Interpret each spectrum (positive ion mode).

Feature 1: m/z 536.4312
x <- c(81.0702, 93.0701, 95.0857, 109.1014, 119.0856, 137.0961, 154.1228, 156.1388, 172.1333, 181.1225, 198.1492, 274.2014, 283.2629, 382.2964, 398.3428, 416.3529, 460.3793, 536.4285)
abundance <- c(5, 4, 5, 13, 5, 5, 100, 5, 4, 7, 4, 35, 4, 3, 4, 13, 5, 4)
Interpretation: The ion is C32H58NO5+. Confidence 0.99. It comes off at 11.6 min.
Peaks:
  81.0702 C6H9+
  93.0701 C7H9+
  95.0857 C7H11+
  109.1014 C8H13+
  119.0856 C9H11+
  137.0961 C9H13O+
  154.1228 C9H16NO+
  156.1388 C9H18NO+
  181.1225 C11H17O2+
  198.1492 C11H20NO2+
  274.2014 C14H28NO4+
  283.2629 C18H35O2+
  416.3529 C27H46NO2+
  460.3793 C29H50NO3+ (loss of C3H8O2)
  536.4285 C32H58NO5+ precursor

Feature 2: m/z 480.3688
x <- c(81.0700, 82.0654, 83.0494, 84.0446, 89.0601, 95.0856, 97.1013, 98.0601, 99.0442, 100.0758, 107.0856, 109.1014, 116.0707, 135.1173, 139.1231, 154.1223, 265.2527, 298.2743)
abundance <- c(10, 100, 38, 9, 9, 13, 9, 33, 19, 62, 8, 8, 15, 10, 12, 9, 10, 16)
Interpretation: Best ion formula, uncertain: C28H50NO5+. Another ion of the same compound would help confirm this. Confidence 0.64. It comes off at 11.6 min.
Peaks:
  81.0700 C6H9+
  82.0654 C5H8N+
  83.0494 C5H7O+
  84.0446 C4H6NO+
  95.0856 C7H11+
  97.1013 C7H13+
  98.0601 C5H8NO+
  99.0442 C5H7O2+
  100.0758 C5H10NO+
  107.0856 C8H11+
  109.1014 C8H13+
  116.0707 C5H10NO2+
  135.1173 C10H15+
  154.1223 C9H16NO+
  265.2527 C18H33O+
  298.2743 C18H36NO2+

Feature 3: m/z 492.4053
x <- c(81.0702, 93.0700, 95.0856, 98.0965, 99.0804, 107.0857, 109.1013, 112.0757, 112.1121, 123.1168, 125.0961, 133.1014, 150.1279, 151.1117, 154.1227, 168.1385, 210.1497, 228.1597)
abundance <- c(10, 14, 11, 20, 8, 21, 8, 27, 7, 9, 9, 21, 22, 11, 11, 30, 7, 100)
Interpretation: The ion is C30H54NO4+. Confidence 0.91. It comes off at 11.7 min.
Peaks:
  81.0702 C6H9+
  93.0700 C7H9+
  95.0856 C7H11+
  98.0965 C6H12N+
  99.0804 C6H11O+
  107.0857 C8H11+
  109.1013 C8H13+
  112.0757 C6H10NO+
  112.1121 C7H14N+
  123.1168 C9H15+
  125.0961 C8H13O+
  133.1014 C10H13+
  150.1279 C10H16N+
  151.1117 C10H15O+
  154.1227 C9H16NO+
  168.1385 C10H18NO+
  210.1497 C12H20NO2+
  228.1597 C12H22NO3+

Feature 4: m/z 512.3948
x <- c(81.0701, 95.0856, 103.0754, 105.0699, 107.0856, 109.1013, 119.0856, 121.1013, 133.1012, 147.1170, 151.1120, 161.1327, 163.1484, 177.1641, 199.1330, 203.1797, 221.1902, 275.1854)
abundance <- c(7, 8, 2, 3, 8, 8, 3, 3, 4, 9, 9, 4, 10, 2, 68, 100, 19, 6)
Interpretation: The ion is C29H54NO6+. Confidence 1.00. It comes off at 11.7 min.
Peaks:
  81.0701 C6H9+
  95.0856 C7H11+
  107.0856 C8H11+
  109.1013 C8H13+
  147.1170 C11H15+
  151.1120 C10H15O+
  161.1327 C12H17+
  163.1484 C12H19+
  199.1330 C11H19O3+
  203.1797 C15H23+
  221.1902 C15H25O+
  275.1854 C14H27O5+

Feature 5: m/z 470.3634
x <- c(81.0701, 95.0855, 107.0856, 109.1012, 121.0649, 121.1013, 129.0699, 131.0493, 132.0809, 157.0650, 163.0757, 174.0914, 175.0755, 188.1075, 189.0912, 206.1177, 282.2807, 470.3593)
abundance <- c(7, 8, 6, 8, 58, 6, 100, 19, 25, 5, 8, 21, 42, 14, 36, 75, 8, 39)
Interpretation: Best ion formula, uncertain: C30H48NO3+. Confidence 0.88. It comes off at 11.8 min.
Peaks:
  81.0701 C6H9+
  95.0855 C7H11+
  107.0856 C8H11+
  109.1012 C8H13+
  121.0649 C8H9O+
  121.1013 C9H13+
  129.0699 C10H9+
  131.0493 C9H7O+
  132.0809 C9H10N+
  157.0650 C11H9O+
  163.0757 C10H11O2+
  174.0914 C11H12NO+
  175.0755 C11H11O2+
  188.1075 C12H14NO+
  189.0912 C12H13O2+
  206.1177 C12H16NO2+
  470.3593 C30H48NO3+ precursor

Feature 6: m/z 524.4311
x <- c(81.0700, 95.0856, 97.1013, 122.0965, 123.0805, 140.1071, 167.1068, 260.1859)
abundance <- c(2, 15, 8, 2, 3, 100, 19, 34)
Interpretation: The ion is C31H58NO5+. Confidence 0.96. It comes off at 11.8 min.
Peaks:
  95.0856 C7H11+
  97.1013 C7H13+
  140.1071 C8H14NO+
  167.1068 C10H15O2+
  260.1859 C13H26NO4+

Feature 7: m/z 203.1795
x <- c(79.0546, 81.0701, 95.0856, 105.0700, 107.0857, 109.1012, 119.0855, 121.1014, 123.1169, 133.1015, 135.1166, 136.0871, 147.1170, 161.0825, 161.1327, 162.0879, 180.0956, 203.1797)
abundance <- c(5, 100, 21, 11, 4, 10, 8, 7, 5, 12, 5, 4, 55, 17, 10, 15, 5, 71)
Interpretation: The ion is C15H23+. Confidence 1.00. It comes off at 11.9 min.
Peaks:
  79.0546 C6H7+
  81.0701 C6H9+
  95.0856 C7H11+
  105.0700 C8H9+ (loss of C7H14)
  107.0857 C8H11+ (loss of C7H12)
  109.1012 C8H13+ (loss of C7H10)
  119.0855 C9H11+ (loss of C6H12)
  121.1014 C9H13+ (loss of C6H10)
  123.1169 C9H15+ (loss of C6H8)
  133.1015 C10H13+ (loss of C5H10)
  135.1166 C10H15+ (loss of C5H8)
  147.1170 C11H15+ (loss of C4H8)
  161.1327 C12H17+ (loss of C3H6)
  203.1797 C15H23+ precursor

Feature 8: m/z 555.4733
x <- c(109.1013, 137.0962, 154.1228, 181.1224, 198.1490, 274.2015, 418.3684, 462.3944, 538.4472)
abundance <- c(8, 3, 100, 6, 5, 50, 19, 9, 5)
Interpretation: The ion is C32H63N2O5+. Confidence 1.00. It comes off at 12.0 min.
Peaks:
  109.1013 C8H13+
  154.1228 C9H16NO+
  181.1224 C11H17O2+
  198.1490 C11H20NO2+
  274.2015 C14H28NO4+
  462.3944 C29H52NO3+ (loss of C3H11NO2)
  538.4472 C32H60NO5+ (loss of NH3)

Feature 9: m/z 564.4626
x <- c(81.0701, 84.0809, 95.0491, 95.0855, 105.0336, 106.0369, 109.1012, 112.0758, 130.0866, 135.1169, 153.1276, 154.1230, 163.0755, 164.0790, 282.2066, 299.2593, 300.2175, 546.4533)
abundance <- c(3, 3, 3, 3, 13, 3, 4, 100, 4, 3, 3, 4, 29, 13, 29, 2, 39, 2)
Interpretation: The ion is C34H62NO5+. Confidence 0.90. It comes off at 12.0 min.
Peaks:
  105.0336 C7H5O+
  109.1012 C8H13+
  112.0758 C6H10NO+
  163.0755 C10H11O2+
  282.2066 C16H28NO3+
  300.2175 C16H30NO4+

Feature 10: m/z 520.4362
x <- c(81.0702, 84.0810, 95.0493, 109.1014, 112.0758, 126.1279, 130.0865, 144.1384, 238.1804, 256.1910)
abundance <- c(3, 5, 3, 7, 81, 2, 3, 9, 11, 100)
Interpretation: Best ion formula, uncertain: C32H58NO4+. Confidence 0.82. It comes off at 12.0 min.
Peaks:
  84.0810 C5H10N+
  109.1014 C8H13+
  112.0758 C6H10NO+
  144.1384 C8H18NO+
  238.1804 C14H24NO2+
  256.1910 C14H26NO3+

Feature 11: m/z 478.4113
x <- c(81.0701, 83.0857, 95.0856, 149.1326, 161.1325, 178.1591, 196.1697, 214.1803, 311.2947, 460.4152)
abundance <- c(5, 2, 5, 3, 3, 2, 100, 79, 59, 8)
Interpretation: The ion is C26H56NO6+. Confidence 0.98. It comes off at 12.1 min.
Peaks:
  81.0701 C6H9+
  95.0856 C7H11+
  196.1697 C12H22NO+
  214.1803 C12H24NO2+

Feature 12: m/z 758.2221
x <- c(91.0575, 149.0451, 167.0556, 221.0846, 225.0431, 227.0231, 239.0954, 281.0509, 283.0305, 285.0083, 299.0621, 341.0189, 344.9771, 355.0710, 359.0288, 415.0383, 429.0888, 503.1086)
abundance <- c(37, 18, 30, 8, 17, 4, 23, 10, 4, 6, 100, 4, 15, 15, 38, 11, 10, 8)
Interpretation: Not annotated. It comes off at 12.2 min.

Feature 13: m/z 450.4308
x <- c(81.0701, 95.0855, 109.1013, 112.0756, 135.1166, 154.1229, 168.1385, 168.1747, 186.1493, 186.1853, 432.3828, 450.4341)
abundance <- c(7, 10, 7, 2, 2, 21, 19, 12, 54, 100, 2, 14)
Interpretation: The ion is C29H56NO2+. Confidence 0.93. It comes off at 12.3 min.
Peaks:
  81.0701 C6H9+
  95.0855 C7H11+
  109.1013 C8H13+
  154.1229 C9H16NO+
  168.1385 C10H18NO+
  168.1747 C11H22N+
  186.1493 C10H20NO2+
  186.1853 C11H24NO+
  450.4341 C29H56NO2+ precursor

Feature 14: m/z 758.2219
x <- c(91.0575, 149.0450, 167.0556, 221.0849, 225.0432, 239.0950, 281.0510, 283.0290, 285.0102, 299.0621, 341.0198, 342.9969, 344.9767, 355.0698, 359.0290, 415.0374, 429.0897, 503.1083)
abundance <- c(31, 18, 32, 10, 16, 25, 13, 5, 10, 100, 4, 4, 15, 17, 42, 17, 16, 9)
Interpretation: No annotation. It comes off at 12.3 min.

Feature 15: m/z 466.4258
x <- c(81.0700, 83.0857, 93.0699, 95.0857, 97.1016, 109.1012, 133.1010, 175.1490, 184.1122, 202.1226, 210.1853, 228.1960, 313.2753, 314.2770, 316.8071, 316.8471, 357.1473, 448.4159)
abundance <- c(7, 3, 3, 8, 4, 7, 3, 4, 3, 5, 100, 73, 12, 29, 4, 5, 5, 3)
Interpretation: Likely formula C29H55NO3 ([M+H]+, ion C29H56NO3+). Confidence 0.76. It comes off at 12.3 min.
Peaks:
  81.0700 C6H9+
  95.0857 C7H11+
  109.1012 C8H13+
  210.1853 C13H24NO+
  228.1960 C13H26NO2+

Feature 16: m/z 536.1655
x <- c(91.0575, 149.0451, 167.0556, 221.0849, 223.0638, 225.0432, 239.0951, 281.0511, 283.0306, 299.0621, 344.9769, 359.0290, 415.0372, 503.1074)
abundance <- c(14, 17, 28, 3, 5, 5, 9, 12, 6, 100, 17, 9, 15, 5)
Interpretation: Unassigned. It comes off at 12.4 min.

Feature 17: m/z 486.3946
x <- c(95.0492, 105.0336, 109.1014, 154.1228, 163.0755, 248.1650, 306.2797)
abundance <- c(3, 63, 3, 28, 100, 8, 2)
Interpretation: Best ion formula, uncertain: C31H52NO3+. Confidence 0.80. It comes off at 12.4 min.
Peaks:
  105.0336 C7H5O+
  154.1228 C9H16NO+
  163.0755 C10H11O2+
  248.1650 C15H22NO2+

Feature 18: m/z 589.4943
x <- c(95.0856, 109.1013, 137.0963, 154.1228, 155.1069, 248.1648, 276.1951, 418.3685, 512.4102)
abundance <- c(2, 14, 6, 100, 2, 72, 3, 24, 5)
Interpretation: The ion is C36H65N2O4+. Another ion of the same compound would help confirm this. Confidence 0.92. It comes off at 12.4 min.
Peaks:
  109.1013 C8H13+
  137.0963 C9H13O+
  154.1228 C9H16NO+
  248.1648 C15H22NO2+
  418.3685 C27H48NO2+
  512.4102 C33H54NO3+ (loss of C3H11NO)

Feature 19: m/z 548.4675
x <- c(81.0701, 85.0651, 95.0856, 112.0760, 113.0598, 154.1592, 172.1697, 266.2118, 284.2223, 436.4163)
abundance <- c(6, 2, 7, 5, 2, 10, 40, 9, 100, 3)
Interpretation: The ion is C34H62NO4+. Confidence 0.94. It comes off at 12.4 min.
Peaks:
  81.0701 C6H9+
  95.0856 C7H11+
  112.0760 C6H10NO+
  154.1592 C10H20N+
  172.1697 C10H22NO+
  266.2118 C16H28NO2+
  284.2223 C16H30NO3+

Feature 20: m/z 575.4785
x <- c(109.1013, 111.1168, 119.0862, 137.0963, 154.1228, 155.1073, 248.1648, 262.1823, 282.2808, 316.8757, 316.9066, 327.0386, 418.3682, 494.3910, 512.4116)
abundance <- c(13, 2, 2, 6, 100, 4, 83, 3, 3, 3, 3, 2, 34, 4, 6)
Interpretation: Best ion formula, uncertain: C35H63N2O4+. Another ion of the same compound would help confirm this. Confidence 0.71. It comes off at 12.4 min.
Peaks:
  109.1013 C8H13+
  137.0963 C9H13O+
  154.1228 C9H16NO+
  248.1648 C15H22NO2+
  418.3682 C27H48NO2+
  512.4116 C33H54NO3+ (loss of C2H9NO)

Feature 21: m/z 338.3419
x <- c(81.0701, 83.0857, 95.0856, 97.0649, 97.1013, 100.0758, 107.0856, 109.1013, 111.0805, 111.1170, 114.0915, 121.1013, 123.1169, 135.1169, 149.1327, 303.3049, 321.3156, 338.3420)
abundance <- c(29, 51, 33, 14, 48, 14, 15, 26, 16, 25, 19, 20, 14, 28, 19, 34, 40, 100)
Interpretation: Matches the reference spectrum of FA 22:1 amide: C22H43NO, ion [M+H]+. It comes off at 12.5 min.
Peaks:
  81.0701 C6H9+
  83.0857 C6H11+
  95.0856 C7H11+
  97.0649 C6H9O+
  97.1013 C7H13+
  100.0758 C5H10NO+
  107.0856 C8H11+
  109.1013 C8H13+
  111.0805 C7H11O+
  111.1170 C8H15+
  114.0915 C6H12NO+
  121.1013 C9H13+
  123.1169 C9H15+
  135.1169 C10H15+
  149.1327 C11H17+
  303.3049 C22H39+ (loss of H2O + NH3)
  321.3156 C22H41O+ (loss of NH3)
  338.3420 C22H44NO+ precursor

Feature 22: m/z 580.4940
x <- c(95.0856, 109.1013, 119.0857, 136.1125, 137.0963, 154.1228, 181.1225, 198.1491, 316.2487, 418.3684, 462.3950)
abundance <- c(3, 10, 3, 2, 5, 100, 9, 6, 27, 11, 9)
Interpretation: The ion is C35H66NO5+. Confidence 0.98. It comes off at 12.8 min.
Peaks:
  109.1013 C8H13+
  137.0963 C9H13O+
  154.1228 C9H16NO+
  181.1225 C11H17O2+
  198.1491 C11H20NO2+
  316.2487 C17H34NO4+
  418.3684 C27H48NO2+
  462.3950 C29H52NO3+

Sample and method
Source given for the study: environmental samples
Instrument: Q Exactive
Preparation in this study: Seawater filtered at 0.22 µm, acidified to pH<2, extracted on Bond Elut PPL cartridges, resuspended; LC-MS/MS on Q Exactive; features processed in MZmine3.
Study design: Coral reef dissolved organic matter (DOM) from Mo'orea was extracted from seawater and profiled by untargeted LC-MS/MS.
Setting: coral reef, Mo'orea
Material: seawater DOM (PPL extract)
Method: Q Exactive LC-MS/MS, PPL extract
Data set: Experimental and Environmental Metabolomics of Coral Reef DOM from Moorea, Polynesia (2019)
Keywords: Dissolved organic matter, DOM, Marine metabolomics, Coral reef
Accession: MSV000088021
